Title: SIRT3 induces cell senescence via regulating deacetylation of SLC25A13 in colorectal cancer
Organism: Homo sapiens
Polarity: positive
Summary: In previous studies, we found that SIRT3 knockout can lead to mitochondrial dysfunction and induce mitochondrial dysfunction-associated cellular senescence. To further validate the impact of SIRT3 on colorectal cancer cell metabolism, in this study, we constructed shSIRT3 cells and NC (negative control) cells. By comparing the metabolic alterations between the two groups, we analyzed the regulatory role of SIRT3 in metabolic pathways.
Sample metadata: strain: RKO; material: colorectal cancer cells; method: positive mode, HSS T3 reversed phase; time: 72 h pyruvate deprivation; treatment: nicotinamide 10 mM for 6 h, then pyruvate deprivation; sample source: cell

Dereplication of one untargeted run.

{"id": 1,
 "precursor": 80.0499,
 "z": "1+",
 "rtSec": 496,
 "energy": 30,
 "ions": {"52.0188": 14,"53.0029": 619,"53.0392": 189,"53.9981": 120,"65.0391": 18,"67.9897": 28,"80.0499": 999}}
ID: Not annotated.

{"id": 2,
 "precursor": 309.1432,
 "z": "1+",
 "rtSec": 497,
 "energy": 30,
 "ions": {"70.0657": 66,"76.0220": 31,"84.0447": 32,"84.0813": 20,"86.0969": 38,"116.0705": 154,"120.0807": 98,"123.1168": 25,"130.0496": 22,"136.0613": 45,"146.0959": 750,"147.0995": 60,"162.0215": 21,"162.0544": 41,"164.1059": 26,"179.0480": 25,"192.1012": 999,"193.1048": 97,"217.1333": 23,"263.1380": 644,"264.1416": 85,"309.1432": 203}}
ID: Ion C15H21N2O5+, likely [M+H]+ of C15H20N2O5; structure open. Likely class: Carboxylic acids and derivatives.
Peak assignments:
  309.1432: C15H21N2O5+ precursor
  263.1380: C14H19N2O3+ (CH2O2 lost)
  192.1012: C11H14NO2+ (C4H7NO3 lost)
  162.0544: C9H8NO2+ (C6H13NO3 lost)
  146.0959: C10H12N+ (C5H9NO5 lost)
  136.0613: C4H10NO4+ (C11H11NO lost)
  120.0807: C8H10N+ (C7H11NO5 lost)
  116.0705: C5H10NO2+ (C10H11NO3 lost)
  70.0657: C4H8N+
Possible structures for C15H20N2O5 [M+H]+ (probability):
  CC(NC(=O)C(C)NC(Cc1ccccc1)C(=O)O)C(=O)O (in silico) (19%)
  CC(NC(=O)C(Cc1ccccc1)NC(C)C(=O)O)C(=O)O (in silico) (4%)
  none of these (77%)

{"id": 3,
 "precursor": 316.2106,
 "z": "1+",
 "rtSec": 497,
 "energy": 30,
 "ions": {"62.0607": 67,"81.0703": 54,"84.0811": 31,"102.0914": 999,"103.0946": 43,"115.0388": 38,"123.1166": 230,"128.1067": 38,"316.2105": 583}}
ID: Ion C16H30NO5+, likely [M+H]+ of C16H29NO5; structure open. Likely class: Fatty Acyls.
Peak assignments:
  316.2105: C16H30NO5+ precursor
  123.1166: C9H15+ (C7H15NO5 lost)
  102.0914: C5H12NO+
  81.0703: C6H9+
  62.0607: C2H8NO+
Possible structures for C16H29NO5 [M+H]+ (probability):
  COC(=O)CCC(=O)OCCN1C(C)(C)CC(O)CC1(C)C (11%)
  CC1(C)CC(OC(=O)CCCC(=O)O)CC(C)(C)N1CCO (in silico) (3%)
  COC(=O)CCC(=O)OC1CC(C)(C)N(CCO)C(C)(C)C1 (in silico) (3%)
  none of these (83%)

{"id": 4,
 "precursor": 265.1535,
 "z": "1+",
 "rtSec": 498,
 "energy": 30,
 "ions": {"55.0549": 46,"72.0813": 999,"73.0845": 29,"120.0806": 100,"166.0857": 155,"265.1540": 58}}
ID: C14H20N2O3, seen as [M+H]+. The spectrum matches Valylphenylalanine, CC(C)C(N)C(=O)NC(Cc1ccccc1)C(=O)O (MSI level 2). Compound class: Carboxylic acids and derivatives.
Peak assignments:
  265.1540: C14H21N2O3+ precursor
  166.0857: C9H12NO2+ (piece *NC(Cc1ccccc1)C(=O)O)
  120.0806: C8H10N+ phenylalanine immonium
  72.0813: C4H10N+ valine immonium
  55.0549: C4H7+

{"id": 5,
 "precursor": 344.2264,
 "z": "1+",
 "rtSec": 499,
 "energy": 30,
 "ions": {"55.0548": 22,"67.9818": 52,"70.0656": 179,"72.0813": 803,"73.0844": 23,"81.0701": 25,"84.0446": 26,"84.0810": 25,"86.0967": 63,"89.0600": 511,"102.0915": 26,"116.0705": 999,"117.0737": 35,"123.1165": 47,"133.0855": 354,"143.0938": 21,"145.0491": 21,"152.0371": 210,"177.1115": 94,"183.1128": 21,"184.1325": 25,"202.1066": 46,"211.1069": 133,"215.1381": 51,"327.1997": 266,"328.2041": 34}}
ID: Ion formula C14H34NO8+; adduct and structure open. Likely class: Organooxygen compounds.
Peak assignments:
  177.1115: C8H17O4+ (C6H17NO4 lost)
  133.0855: C6H13O3+
  123.1165: C9H15+
  89.0600: C4H9O2+

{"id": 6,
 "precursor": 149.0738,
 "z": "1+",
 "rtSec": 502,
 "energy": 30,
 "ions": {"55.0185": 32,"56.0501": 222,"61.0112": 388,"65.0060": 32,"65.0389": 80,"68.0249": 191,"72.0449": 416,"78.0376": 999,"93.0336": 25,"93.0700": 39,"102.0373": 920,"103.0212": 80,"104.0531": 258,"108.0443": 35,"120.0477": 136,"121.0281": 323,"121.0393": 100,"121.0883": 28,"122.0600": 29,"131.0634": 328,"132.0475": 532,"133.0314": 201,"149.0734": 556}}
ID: Ion formula C5H13N2OS+; adduct and structure open. Likely class: Carboxylic acids and derivatives.
Peak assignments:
  149.0734: C5H13N2OS+ precursor
  132.0475: C5H10NOS+ (NH3 lost)
  131.0634: C5H11N2S+ (H2O lost)
  120.0477: C4H10NOS+ (CH3N lost)
  104.0531: C4H10NS+ (CH3NO lost)
  103.0212: C4H7OS+ (CH6N2 lost)
  102.0373: C4H8NS+ (CH5NO lost)
  78.0376: C2H8NS+ (C3H5NO lost)
  72.0449: C3H6NO+ (C2H7NS lost)
  65.0389: C5H5+ (H8N2OS lost)
  61.0112: C2H5S+ (C3H8N2O lost)
  56.0501: C3H6N+ (C2H7NOS lost)

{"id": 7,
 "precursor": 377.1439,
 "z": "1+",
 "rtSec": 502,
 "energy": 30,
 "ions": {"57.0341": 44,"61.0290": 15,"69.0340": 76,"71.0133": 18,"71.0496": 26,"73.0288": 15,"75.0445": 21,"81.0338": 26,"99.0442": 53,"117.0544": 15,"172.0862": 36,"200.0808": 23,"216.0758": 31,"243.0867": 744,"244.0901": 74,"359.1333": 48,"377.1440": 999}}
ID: Neutral formula C17H20N4O6 ([M+H]+); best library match Riboflavin, SMILES c1c(C)c(C)cc2nc3c(=O)[nH]c(=O)nc-3n(CC(O)C(O)C(O)CO)c12. (Pteridines and derivatives).
Peak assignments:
  377.1440: C17H21N4O6+ precursor
  216.0758: C11H10N3O2+ (C6H11NO4 lost)
  200.0808: C11H10N3O+ (C6H11NO5 lost)
  172.0862: C10H10N3+
  117.0544: C5H9O3+
  99.0442: C5H7O2+
  81.0338: C5H5O+
  75.0445: C3H7O2+
  73.0288: C3H5O2+
  71.0496: C4H7O+
  71.0133: C3H3O2+
  69.0340: C4H5O+
  61.0290: C2H5O2+
  57.0341: C3H5O+

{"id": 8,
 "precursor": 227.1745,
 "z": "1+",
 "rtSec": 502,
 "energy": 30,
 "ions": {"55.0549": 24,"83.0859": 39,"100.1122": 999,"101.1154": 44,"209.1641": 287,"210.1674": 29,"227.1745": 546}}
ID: Ion formula C12H23N2O2+; adduct and structure open.
Peak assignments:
  227.1745: C12H23N2O2+ precursor
  209.1641: C12H21N2O+ (H2O lost)
  100.1122: C6H14N+ (C6H9NO2 lost)

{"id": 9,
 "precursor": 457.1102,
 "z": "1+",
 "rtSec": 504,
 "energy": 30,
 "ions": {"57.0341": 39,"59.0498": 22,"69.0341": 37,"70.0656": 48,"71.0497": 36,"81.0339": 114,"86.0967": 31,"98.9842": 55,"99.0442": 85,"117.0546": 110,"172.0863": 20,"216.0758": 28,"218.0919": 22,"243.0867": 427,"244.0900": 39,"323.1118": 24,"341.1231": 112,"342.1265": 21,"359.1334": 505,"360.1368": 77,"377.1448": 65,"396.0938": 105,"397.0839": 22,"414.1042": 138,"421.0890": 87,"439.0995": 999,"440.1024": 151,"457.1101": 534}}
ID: flavin mononucleotide, C17H21N4O9P, [M+H]+, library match (level 2). SMILES Cc1cc2nc3c(=O)[nH]c(=O)nc-3n(CC(O)C(O)C(O)COP(=O)(O)O)c2cc1C. (Flavin nucleotides).
Peak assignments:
  457.1101: C17H22N4O9P+ precursor
  439.0995: C17H20N4O8P+ (H2O lost)
  421.0890: C17H18N4O7P+ (2 H2O lost)
  396.0938: C16H19N3O7P+ (CH3NO2 lost)
  377.1448: C17H21N4O6+ (HPO3 lost)
  172.0863: C10H10N3+
  117.0546: C5H9O3+
  99.0442: C5H7O2+
  98.9842: H4O4P+
  81.0339: C5H5O+
  71.0497: C4H7O+
  70.0656: C4H8N+
  69.0341: C4H5O+
  59.0498: C3H7O+
  57.0341: C3H5O+

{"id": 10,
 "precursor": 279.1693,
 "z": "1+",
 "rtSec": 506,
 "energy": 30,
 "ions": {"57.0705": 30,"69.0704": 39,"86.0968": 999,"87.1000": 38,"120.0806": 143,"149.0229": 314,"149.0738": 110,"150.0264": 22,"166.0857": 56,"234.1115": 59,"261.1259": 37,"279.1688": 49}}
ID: Ion C15H23N2O3+, likely [M+H]+ of C15H22N2O3; structure open. Likely class: Carboxylic acids and derivatives.
Peak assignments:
  279.1688: C15H23N2O3+ precursor
  234.1115: C13H16NO3+ (C2H7N lost)
  166.0857: C9H12NO2+ (C6H11NO lost)
  149.0229: C8H5O3+ (C7H18N2 lost)
  120.0806: C8H10N+ (C7H13NO3 lost)
  86.0968: C5H12N+ (C10H11NO3 lost)
Possible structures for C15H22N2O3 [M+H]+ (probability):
  H-Ile-Phe, CCC(C)C(N)C(=O)NC(Cc1ccccc1)C(=O)O (17%)
  H-Leu-Phe-OH, CC(C)CC(N)C(=O)NC(Cc1ccccc1)C(=O)O (6%)
  none of these (77%)

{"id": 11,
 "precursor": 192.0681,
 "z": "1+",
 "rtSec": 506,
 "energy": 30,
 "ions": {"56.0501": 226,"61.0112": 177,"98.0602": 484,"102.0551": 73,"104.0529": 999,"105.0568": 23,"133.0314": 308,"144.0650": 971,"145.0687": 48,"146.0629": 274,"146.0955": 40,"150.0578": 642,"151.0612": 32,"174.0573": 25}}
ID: Level 2: N-acetyl-dl-methionine | C7H13NO3S | [M+H]+ | C(C)(O)=NC(CCSC)C(=O)O Alternative with the same formula: CCCC(=O)NC(CS)C(=O)O. Class: Organic acids and derivatives > Carboxylic acids and derivatives.
Peak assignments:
  174.0573: C7H12NO2S+ (H2O lost)
  150.0578: C5H12NO2S+ (C2H2O lost)
  146.0629: C6H12NOS+ (CH2O2 lost)
  144.0650: C6H10NO3+ (CH4S lost)
  133.0314: C5H9O2S+ (C2H5NO lost)
  104.0529: C4H10NS+ (C3H4O3 lost)
  102.0551: C4H8NO2+ (C3H6OS lost)
  98.0602: C5H8NO+ (C2H6O2S lost)
  61.0112: C2H5S+ (C5H9NO3 lost)
  56.0501: C3H6N+ (C4H8O3S lost)

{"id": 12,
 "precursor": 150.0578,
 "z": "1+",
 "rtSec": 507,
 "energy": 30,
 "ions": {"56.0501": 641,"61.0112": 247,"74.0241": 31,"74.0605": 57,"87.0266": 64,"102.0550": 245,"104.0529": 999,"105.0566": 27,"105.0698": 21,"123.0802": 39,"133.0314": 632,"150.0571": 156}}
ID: [M+H]+, C5H11NO2S, CSCCC(N)C(=O)O, Methionine [level 2]. (Organic acids and derivatives / Carboxylic acids and derivatives) Co-elutes with 11, which gives this ion as a fragment: possibly formed in the source.
Peak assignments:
  150.0571: C5H12NO2S+ precursor
  133.0314: C5H9O2S+ (NH3 lost)
  104.0529: C4H10NS+ (CH2O2 lost)
  102.0550: C4H8NO2+ (CH4S lost)
  87.0266: C4H7S+ (CH5NO2 lost)
  74.0605: C3H8NO+ (C2H4OS lost)
  74.0241: C2H4NO2+ (C3H8S lost)
  61.0112: C2H5S+ (C3H7NO2 lost)
  56.0501: C3H6N+ (C2H6O2S lost)

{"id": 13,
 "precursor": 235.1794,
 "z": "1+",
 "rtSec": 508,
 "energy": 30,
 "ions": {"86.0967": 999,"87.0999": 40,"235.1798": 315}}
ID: Ion C14H23N2O+, likely [M+H]+ of C14H22N2O; structure open.
Peak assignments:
  235.1798: C14H23N2O+ precursor
  86.0967: C5H12N+ (C9H11NO lost)

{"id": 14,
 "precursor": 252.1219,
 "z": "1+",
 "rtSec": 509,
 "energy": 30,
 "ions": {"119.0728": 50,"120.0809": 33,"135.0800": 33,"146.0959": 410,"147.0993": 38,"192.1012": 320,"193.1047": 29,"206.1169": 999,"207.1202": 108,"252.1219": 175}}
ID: Ion C13H18NO4+, likely [M+H]+ of C13H17NO4; structure open. Likely class: Carboxylic acids and derivatives.
Peak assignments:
  252.1219: C13H18NO4+ precursor
  206.1169: C12H16NO2+ (CH2O2 lost)
  192.1012: C11H14NO2+ (C2H4O2 lost)
  146.0959: C10H12N+ (C3H6O4 lost)
Possible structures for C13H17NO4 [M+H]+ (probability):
  COC(=O)C(C)NC(Cc1ccccc1)C(=O)O (in silico) (10%)
  1-methyl hydrogen 3-phenyl-2(s),2'(s)-iminodipropionate, COC(=O)C(Cc1ccccc1)NC(C)C(=O)O (8%)
  CC(CC(=O)O)NC(Cc1ccccc1)C(=O)O (in silico) (4%)
  none of these (78%)

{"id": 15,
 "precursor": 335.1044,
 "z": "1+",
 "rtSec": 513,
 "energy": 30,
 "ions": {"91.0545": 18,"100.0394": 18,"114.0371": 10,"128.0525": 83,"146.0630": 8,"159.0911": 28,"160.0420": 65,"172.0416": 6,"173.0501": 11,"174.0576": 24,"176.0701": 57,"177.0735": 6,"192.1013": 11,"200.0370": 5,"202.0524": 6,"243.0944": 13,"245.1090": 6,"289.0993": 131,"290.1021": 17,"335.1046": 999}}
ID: Level 2: Penicillin G | C16H18N2O4S | [M+H]+ | O=C(Cc1ccccc1)NC1C(=O)N2C1SC(C)(C)C2C(=O)O. Compound class: Carboxylic acids and derivatives.
Peak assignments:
  335.1046: C16H19N2O4S+ precursor
  289.0993: C15H17N2O2S+ (CH2O2 lost)
  243.0944: C14H15N2S+ (C2H4O4 lost)
  200.0370: C8H10NO3S+ (piece *C1C(=O)N2C1SC(C)(C)C2C(=O)O)
  176.0701: C10H10NO2+ (C6H9NO2S lost)
  174.0576: C7H12NO2S+ (C9H7NO2 lost)
  160.0420: C6H10NO2S+ (C10H9NO2 lost)
  159.0911: C10H11N2+ (C6H8O4S lost)
  146.0630: C6H12NOS+ (C10H7NO3 lost)
  128.0525: C6H10NS+
  100.0394: C4H6NO2+

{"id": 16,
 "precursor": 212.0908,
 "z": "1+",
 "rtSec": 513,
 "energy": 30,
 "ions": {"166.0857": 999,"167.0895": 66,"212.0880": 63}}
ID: Ion C10H14NO4+, likely [M+H]+ of C10H13NO4; structure open. Likely class: Carboxylic acids and derivatives.
Peak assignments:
  166.0857: C9H12NO2+ (CH2O2 lost)

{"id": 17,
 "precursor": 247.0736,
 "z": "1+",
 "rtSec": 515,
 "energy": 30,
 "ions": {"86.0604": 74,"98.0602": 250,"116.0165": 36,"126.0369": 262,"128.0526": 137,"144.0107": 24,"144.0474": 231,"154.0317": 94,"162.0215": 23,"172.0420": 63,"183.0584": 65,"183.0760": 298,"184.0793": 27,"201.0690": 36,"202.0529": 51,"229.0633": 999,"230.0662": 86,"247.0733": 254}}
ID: Ion C9H15N2O4S+, likely [M+H]+ of C9H14N2O4S; structure open. Likely class: Carboxylic acids and derivatives.
Peak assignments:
  247.0733: C9H15N2O4S+ precursor
  229.0633: C9H13N2O3S+ (H2O lost)
  202.0529: C8H12NO3S+ (CH3NO lost)
  183.0760: C8H11N2O3+ (CH4OS lost)
  183.0584: C8H11N2OS+ (CH2O2 + H2O lost)
  172.0420: C7H10NO2S+ (C2H5NO2 lost)
  154.0317: C7H8NOS+ (C2H7NO3 lost)
  144.0474: C6H10NOS+ (C3H5NO3 lost)
  128.0526: C6H10NS+ (C3H5NO4 lost)
  126.0369: C6H8NS+ (C3H7NO4 lost)
  98.0602: C5H8NO+ (C4H7NO3S lost)
  86.0604: C4H8NO+ (C5H7NO3S lost)

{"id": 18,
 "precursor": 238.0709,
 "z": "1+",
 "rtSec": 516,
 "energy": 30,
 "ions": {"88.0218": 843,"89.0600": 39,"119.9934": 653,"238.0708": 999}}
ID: Ion formula probably C12H16NS2+.
Peak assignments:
  238.0708: C12H16NS2+ precursor
  119.9934: C3H6NS2+ (C9H10 lost)
  88.0218: C3H6NS+ (C9H10S lost)
Possible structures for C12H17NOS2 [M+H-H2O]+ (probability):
  CC(SC(=S)N(C)C)C(O)c1ccccc1 (in silico) (7%)
  CN(C)C(=S)SCC(C)(O)c1ccccc1 (in silico) (4%)
  none of these (89%)

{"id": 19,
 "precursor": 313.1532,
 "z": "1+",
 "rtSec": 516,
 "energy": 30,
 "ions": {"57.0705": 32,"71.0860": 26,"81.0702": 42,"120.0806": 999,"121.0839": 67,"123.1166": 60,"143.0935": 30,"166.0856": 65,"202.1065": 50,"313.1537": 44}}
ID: [M+H]+ of C18H20N2O3: Phe-Phe, NC(Cc1ccccc1)C(=O)NC(Cc1ccccc1)C(=O)O, or an isomer much like it. Likely class: Carboxylic acids and derivatives.
Peak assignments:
  313.1537: C18H21N2O3+ precursor
  166.0856: C9H12NO2+ (C9H9NO lost)
  123.1166: C9H15+ (C9H6N2O3 lost)
  120.0806: C8H10N+ (C10H11NO3 lost)
  81.0702: C6H9+
Possible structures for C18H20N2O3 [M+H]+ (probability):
  Phe-Phe, NC(Cc1ccccc1)C(=O)NC(Cc1ccccc1)C(=O)O (92%)
  none of these (8%)

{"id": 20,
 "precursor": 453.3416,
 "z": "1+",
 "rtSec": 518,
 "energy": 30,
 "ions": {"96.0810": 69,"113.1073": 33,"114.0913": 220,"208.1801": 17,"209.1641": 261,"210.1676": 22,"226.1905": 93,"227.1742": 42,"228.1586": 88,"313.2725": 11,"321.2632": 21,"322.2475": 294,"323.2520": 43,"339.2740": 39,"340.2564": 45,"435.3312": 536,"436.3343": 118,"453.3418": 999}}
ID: Ion formula C24H45N4O4+; adduct and structure open. Likely class: Lactams.
Peak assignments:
  453.3418: C24H45N4O4+ precursor
  435.3312: C24H43N4O3+ (H2O lost)
  339.2740: C18H35N4O2+ (C6H10O2 lost)
  228.1586: C12H22NO3+
  226.1905: C12H24N3O+
  209.1641: C12H21N2O+
  114.0913: C6H12NO+
  113.1073: C6H13N2+
  96.0810: C6H10N+

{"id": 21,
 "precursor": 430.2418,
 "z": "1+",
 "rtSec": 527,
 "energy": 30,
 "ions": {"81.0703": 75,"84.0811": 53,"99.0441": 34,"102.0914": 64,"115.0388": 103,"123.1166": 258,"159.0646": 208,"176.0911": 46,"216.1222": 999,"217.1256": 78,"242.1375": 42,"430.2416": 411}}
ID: Ion formula C21H36NO8+; adduct and structure open. Likely class: Carboxylic acids and derivatives.
Peak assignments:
  430.2416: C21H36NO8+ precursor
  216.1222: C10H18NO4+
  176.0911: C7H14NO4+
  159.0646: C7H11O4+
  123.1166: C9H15+
  115.0388: C5H7O3+
  102.0914: C5H12NO+
  84.0811: C5H10N+
  81.0703: C6H9+

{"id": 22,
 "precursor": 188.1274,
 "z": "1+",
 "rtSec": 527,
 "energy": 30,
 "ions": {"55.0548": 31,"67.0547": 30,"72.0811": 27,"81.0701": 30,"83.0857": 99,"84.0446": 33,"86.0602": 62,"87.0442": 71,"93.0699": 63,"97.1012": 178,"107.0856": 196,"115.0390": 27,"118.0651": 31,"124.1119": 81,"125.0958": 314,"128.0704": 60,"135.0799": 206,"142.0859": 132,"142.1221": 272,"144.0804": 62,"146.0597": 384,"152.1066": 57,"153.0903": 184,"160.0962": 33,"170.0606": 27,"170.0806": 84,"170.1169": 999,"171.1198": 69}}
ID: Ion C9H18NO3+, likely [M+H]+ of C9H17NO3; structure open.
Peak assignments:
  170.1169: C9H16NO2+ (H2O lost)
  153.0903: C9H13O2+ (H2O + NH3 lost)
  152.1066: C9H14NO+ (2 H2O lost)
  142.1221: C8H16NO+ (CH2O2 lost)
  142.0859: C7H12NO2+ (C2H6O lost)
  135.0799: C9H11O+ (2 H2O + NH3 lost)
  128.0704: C6H10NO2+ (C3H8O lost)
  125.0958: C8H13O+ (CH5NO2 lost)
  124.1119: C8H14N+ (CH2O2 + H2O lost)
  107.0856: C8H11+ (CH7NO3 lost)
  97.1012: C7H13+ (C2H5NO3 lost)
  93.0699: C7H9+ (C2H9NO3 lost)
  87.0442: C4H7O2+ (C5H11NO lost)
  86.0602: C4H8NO+ (C5H10O2 lost)
  83.0857: C6H11+ (C3H7NO3 lost)
